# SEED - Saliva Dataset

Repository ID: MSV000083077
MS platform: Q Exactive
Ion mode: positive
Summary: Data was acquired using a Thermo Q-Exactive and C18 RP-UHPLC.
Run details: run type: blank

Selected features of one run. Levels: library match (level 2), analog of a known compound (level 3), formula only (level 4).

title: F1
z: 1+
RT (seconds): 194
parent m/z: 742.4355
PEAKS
70.0656 8994 C4H8N+ | 86.0965 711 C5H12N+ | 183.1495 9155 C10H19N2O+ | 185.1654 1216 C10H21N2O+ | 187.1080 1108 C8H15N2O3+
211.1443 10000 C11H19N2O2+ | 215.1044 719 C10H11N6+ | 310.2130 4583 C16H28N3O3+ | 312.1560 980 | 423.3017 798 C27H39N2O2+
425.2407 1566
$$$$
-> Ion C34H60N7O11+, likely [M+H]+ of C34H59N7O11; structure open. Confidence 0.98.

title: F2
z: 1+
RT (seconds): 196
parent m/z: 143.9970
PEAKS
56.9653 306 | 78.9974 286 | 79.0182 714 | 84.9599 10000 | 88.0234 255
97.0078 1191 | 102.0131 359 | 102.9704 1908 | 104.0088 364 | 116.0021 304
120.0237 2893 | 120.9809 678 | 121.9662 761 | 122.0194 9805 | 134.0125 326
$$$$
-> No confident match or formula.

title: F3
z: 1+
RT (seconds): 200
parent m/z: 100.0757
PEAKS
53.0027 121 | 55.0548 5869 C4H7+ (loss of CH3NO) | 56.0500 878 C3H6N+ (loss of C2H4O) | 56.9653 321 | 57.0704 4573 C4H9+ (loss of HNCO)
58.9611 378 | 59.0496 201 | 59.0608 745 | 60.0449 230 | 72.0811 410 C4H10N+ (loss of CO)
72.9376 195 | 82.0653 366 C5H8N+ (loss of H2O) | 83.0494 4265 C5H7O+ (loss of NH3) | 88.0045 361 | 89.0020 209
97.0099 185 | 100.0758 10000 precursor
$$$$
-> Ion formula C5H10NO+; adduct and structure open. Confidence 1.00.

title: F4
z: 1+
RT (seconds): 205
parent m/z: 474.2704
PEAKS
81.0701 789 C6H9+ | 115.0389 831 C5H7O3+ | 115.9424 529 | 123.1170 2864 C9H15+ | 128.1071 816 C7H14NO+
146.1162 662 | 159.0655 827 C7H11O4+ | 220.1178 751 C9H18NO5+ | 260.1497 10000 C12H22NO5+ | 448.6532 575
474.2701 2927 precursor
$$$$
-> Ion C23H40NO9+, likely [M+H]+ of C23H39NO9; structure open. Class: Carboxylic acids and derivatives. Confidence 0.93.
Chance of each structure for C23H39NO9 [M+H]+: 0.22 COC(=O)CCC(=O)OCCOCCN1C(C)(C)CC(OC(=O)CCC(=O)OC)CC1(C)C (in silico); 0.78 other

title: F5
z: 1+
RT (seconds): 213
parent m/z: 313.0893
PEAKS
155.0314 4351 C5H8NaO4+ | 159.0526 595 | 159.0655 4424 C7H11O4+ | 181.0470 2737 C7H10NaO4+ | 235.0394 617
248.8992 814 | 313.0883 10000 precursor
$$$$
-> Ion C12H18NaO8+, likely [M+Na]+ of C12H18O8; structure open. Confidence 0.97.
Chance of each structure for C12H18O8 [M+Na]+: 0.17 COC(=O)CCC(=O)OCCOC(=O)CCC(=O)OC; 0.11 2-(2-acetyloxypropanoyloxy)ethyl 2-acetyloxypropanoate, CC(=O)OC(C)C(=O)OCCOC(=O)C(C)OC(C)=O; 0.10 2,3-diacetyloxypropyl 2-acetyloxypropanoate, CC(=O)OCC(COC(=O)C(C)OC(C)=O)OC(C)=O; 0.09 2-(3-acetyloxypropanoyloxy)ethyl 3-acetyloxypropanoate, CC(=O)OCCC(=O)OCCOC(=O)CCOC(C)=O; 0.53 other

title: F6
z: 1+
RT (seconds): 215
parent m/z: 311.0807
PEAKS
68.0498 765 | 92.0494 518 C6H6N+ | 108.0444 4585 C6H6NO+ | 110.0601 226 C6H8NO+ | 127.0503 305 C5H7N2O2+
154.0612 447 C6H8N3O2+ | 155.0691 638 | 156.0115 7832 C6H6NO2S+ | 156.0769 9478 C6H10N3O2+ | 157.0151 249
157.0807 316 | 173.0584 427 | 218.0232 1271 C6H8N3O4S+ (loss of C6H7N) | 230.0797 364 | 236.0336 275
245.1033 2040 C12H13N4O2+ (loss of H2O2S) | 311.0805 10000 precursor
$$$$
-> Neutral formula C12H14N4O4S ([M+H]+); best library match Sulfadimethoxine, SMILES COc1cc(NS(=O)(=O)c2ccc(N)cc2)nc(OC)n1. Alternative with the same formula: Sulfadoxine (COc1ncnc(NS(=O)(=O)c2ccc(N)cc2)c1OC).

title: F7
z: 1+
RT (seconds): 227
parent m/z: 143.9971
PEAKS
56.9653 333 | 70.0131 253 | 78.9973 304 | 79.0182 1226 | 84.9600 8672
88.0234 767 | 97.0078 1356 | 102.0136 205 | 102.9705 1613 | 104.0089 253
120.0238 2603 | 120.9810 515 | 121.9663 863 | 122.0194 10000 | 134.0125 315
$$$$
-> No annotation.

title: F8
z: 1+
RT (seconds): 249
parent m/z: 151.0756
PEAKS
79.0548 308 | 91.0543 1165 C7H7+ (loss of C2H4O2) | 100.0244 786 | 105.0035 232 | 105.0703 1182 C8H9+ (loss of CH2O2)
107.0857 10000 C8H11+ (loss of CO2) | 108.0889 647 | 109.0648 703 C7H9O+ (loss of C2H2O) | 110.0715 236 | 110.0843 229
128.0193 1372 | 133.0653 656 C9H9O+ (loss of H2O) | 134.0717 253 | 146.0298 213 | 151.0754 978 precursor
$$$$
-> Ion C9H11O2+, likely [M+H]+ of C9H10O2; structure open. Confidence 0.96.
Chance of each structure for C9H10O2 [M+H]+: 0.22 3,4-Dimethylbenzoic acid, Cc1ccc(C(=O)O)cc1C; 0.09 Hydrocinnamic acid, O=C(O)CCc1ccccc1; 0.08 3,5-dimethylbenzoic acid, Cc1cc(C)cc(C(=O)O)c1; 0.07 2,3-dimethylbenzoic acid, Cc1cccc(C(=O)O)c1C; 0.05 2,4-dimethylbenzoic acid, Cc1ccc(C(=O)O)c(C)c1; 0.49 other

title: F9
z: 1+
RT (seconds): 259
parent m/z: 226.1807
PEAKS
55.0547 985 C4H7+ | 67.0548 1152 C5H7+ | 69.0704 1181 C5H9+ | 81.0701 2998 C6H9+ | 83.0857 3391 C6H11+
93.0702 1316 C7H9+ | 95.0857 2842 C7H11+ | 97.0650 979 C6H9O+ | 97.1015 2087 C7H13+ | 100.0759 752 C5H10NO+
107.0856 2837 C8H11+ | 111.0805 898 C7H11O+ | 121.1012 1879 C9H13+ | 124.1123 898 C8H14N+ | 138.1280 898 C9H16N+ (loss of C4H8O2)
163.1484 3347 C12H19+ (loss of CH5NO2) | 173.1329 789 | 180.1749 7217 C12H22N+ (loss of CH2O2) | 181.1591 903 C12H21O+ (loss of CH3NO) | 198.1858 1181
208.1698 982 | 226.1806 10000 precursor
$$$$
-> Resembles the [M+H-H2O]+ spectrum of FA 13:1;O2 (m/z 227.1642); the precursor differs by +HN -O. 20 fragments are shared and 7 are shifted. Ion formula C13H24NO2+. Most simply O replaced by NH (such as acid to amide), position undetermined. Treat the relationship as a lead only.

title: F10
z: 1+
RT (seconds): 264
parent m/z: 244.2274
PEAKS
86.0603 770 C4H8NO+ | 100.0758 1721 C5H10NO+ | 118.0866 252 | 226.2170 10000 C14H28NO+ (loss of H2O) | 227.2198 804
244.2274 4465 precursor
$$$$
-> Ion C14H30NO2+, likely [M+H]+ of C14H29NO2; structure open. Confidence 0.95.

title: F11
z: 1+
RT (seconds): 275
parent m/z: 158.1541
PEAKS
57.0340 97 | 57.0704 1115 C4H9+ | 97.0077 195 | 102.0915 4341 C5H12NO+ (loss of C4H8) | 103.0947 145
106.9919 155 | 116.1070 186 C6H14NO+ (loss of C3H6) | 117.9598 162 | 125.0027 355 | 158.1542 10000 precursor
$$$$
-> Ion formula C9H20NO+; adduct and structure open. Possibly formed in the source. Confidence 1.00.

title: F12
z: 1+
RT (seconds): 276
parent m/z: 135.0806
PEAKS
79.0545 213 | 91.0543 1068 C7H7+ (loss of C2H4O) | 105.0701 1021 C8H9+ (loss of CH2O) | 107.0491 500 C7H7O+ (loss of C2H4) | 107.0856 10000 C8H11+ (loss of CO)
108.0890 643 | 109.0649 443 C7H9O+ (loss of C2H2) | 109.0762 244 | 135.0806 1262 precursor
$$$$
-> Ion formula C9H11O+; adduct and structure open. Confidence 1.00.

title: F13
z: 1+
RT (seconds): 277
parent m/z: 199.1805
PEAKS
59.0496 206 | 74.0967 1785 C4H12N+ | 100.0761 745 C5H10NO+ (loss of C6H13N) | 102.0914 1329 C5H12NO+ (loss of C6H11N) | 158.1541 10000 C9H20NO+ (loss of C2H3N)
159.1579 583 | 176.9806 210 | 199.1808 728 precursor
$$$$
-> Ion formula C11H23N2O+; adduct and structure open. Confidence 0.99.

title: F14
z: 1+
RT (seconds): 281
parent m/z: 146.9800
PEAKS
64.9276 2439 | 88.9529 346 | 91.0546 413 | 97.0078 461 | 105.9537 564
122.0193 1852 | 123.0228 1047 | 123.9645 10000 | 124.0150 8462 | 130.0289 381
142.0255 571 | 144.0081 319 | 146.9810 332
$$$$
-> No confident match or formula.

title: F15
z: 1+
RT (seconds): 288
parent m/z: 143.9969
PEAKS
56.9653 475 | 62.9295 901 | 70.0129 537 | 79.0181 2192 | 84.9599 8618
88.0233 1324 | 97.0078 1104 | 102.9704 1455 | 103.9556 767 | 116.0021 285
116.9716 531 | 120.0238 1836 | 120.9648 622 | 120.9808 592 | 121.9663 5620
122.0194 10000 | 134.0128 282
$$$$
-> Unknown.

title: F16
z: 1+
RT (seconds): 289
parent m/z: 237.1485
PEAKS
57.0706 593 C4H9+ | 109.0645 850 C7H9O+ | 135.0803 679 C9H11O+ | 163.0753 504 C10H11O2+ (loss of C4H10O) | 173.1317 550
178.1224 842 | 191.1430 10000 C13H19O+ (loss of CH2O2) | 193.1590 2773 C13H21O+ (loss of CO2) | 219.1384 2568 C14H19O2+ (loss of H2O) | 237.1492 4404 precursor
$$$$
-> Ion C14H21O3+, likely [M+H]+ of C14H20O3; structure open. Confidence 0.94.

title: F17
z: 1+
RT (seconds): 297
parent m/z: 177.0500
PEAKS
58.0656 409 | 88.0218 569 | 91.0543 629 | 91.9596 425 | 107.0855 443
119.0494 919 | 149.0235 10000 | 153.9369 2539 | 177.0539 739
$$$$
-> Not annotated.

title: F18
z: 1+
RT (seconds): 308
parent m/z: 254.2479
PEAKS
57.0705 374 C4H9+ | 69.0704 315 C5H9+ | 86.0604 289 C4H8NO+ | 100.0760 2183 C5H10NO+ | 246.0515 313
254.2482 10000 precursor
$$$$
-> Ion formula C16H32NO+; adduct and structure open. Confidence 1.00.

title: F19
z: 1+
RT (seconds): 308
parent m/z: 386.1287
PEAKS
56.0278 363 | 58.8996 395 | 129.1404 426 | 156.0119 462 C6H6NO2S+ | 156.0644 432
157.0487 454 | 193.8760 461 | 229.1092 5649 C12H13N4O+ | 230.1164 2388 C12H14N4O+• | 231.1246 3062 C12H15N4O+
386.1289 10000 precursor
$$$$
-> Ion C18H20N5O3S+, likely [M+H]+ of C18H19N5O3S; structure open. Confidence 0.96.
Chance of each structure for C18H19N5O3S [M+H]+: 0.11 Nc1ccc(S(=O)(=O)Nc2nc3ccccc3nc2N2CCOCC2)cc1; 0.89 other

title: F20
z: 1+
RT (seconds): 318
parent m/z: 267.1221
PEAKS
71.0495 458 C4H7O+ | 74.9161 433 | 83.0495 1982 C5H7O+ | 101.0599 1081 C5H9O2+ | 107.0493 10000 C7H7O+
107.8987 464 | 219.8757 607 | 267.1221 3027 precursor
$$$$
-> Ion formula C14H19O5+; adduct and structure open. Confidence 0.99.
